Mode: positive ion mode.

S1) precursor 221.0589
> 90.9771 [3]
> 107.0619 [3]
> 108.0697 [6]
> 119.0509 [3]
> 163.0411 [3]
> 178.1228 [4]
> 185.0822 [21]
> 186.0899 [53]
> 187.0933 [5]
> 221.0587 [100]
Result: Assigned ions: 185.0822 C10H9N4+, 107.0619 C6H7N2+. Ion C10H10ClN4+, likely [M+H]+ of C10H9ClN4; structure open. RT 2.6 min.
Structure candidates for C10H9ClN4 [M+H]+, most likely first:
4-N-(5-chloropyrimidin-2-yl)benzene-1,4-diamine, Nc1ccc(Nc2ncc(Cl)cn2)cc1: 27%
Nc1ccc(Nc2nccc(Cl)n2)cc1 (in silico): 12%
4-N-(6-chloropyridazin-3-yl)benzene-1,4-diamine, Nc1ccc(Nc2ccc(Cl)nn2)cc1: 3%
something else: 58%

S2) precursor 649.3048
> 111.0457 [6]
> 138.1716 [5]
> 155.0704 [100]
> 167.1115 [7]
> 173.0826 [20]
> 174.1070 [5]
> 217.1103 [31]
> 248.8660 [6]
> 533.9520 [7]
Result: Not annotated. RT 2.1 min.

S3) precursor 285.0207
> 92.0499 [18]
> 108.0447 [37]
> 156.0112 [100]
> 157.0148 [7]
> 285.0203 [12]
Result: Sulfachloropyridazine, C10H9ClN4O2S, [M+H]+, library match (level 2). SMILES Nc1ccc(S(=O)(=O)Nc2ccc(Cl)nn2)cc1 Alternative with the same formula: Sulfaclozine (Nc1ccc(S(=O)(=O)Nc2cncc(Cl)n2)cc1). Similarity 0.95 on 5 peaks. RT 2.5 min.

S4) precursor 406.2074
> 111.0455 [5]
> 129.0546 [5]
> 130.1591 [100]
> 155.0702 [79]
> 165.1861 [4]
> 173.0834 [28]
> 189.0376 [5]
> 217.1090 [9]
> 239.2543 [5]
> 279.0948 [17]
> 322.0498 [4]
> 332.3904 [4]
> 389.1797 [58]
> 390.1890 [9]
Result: Ion formula C18H32NO9+; adduct and structure open. RT 2.0 min.

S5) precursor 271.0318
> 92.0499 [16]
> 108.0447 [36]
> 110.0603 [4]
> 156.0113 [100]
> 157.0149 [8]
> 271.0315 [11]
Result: Fragment formulas: 156.0113 C6H6NO2S+, 108.0447 C6H6NO+, 92.0499 C6H6N+. C9H10N4O2S2, seen as [M+H]+. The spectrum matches sulfamethizole, Cc1nnc(NS(=O)(=O)c2ccc(N)cc2)s1 (MSI level 2). RT 2.2 min.

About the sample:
MS platform: Q Exactive
Preparation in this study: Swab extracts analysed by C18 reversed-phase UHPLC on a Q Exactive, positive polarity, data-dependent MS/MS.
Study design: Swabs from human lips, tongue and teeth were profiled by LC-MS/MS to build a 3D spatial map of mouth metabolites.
Method: C18 RP-UHPLC, Q Exactive, positive mode
Run type: standard
Study: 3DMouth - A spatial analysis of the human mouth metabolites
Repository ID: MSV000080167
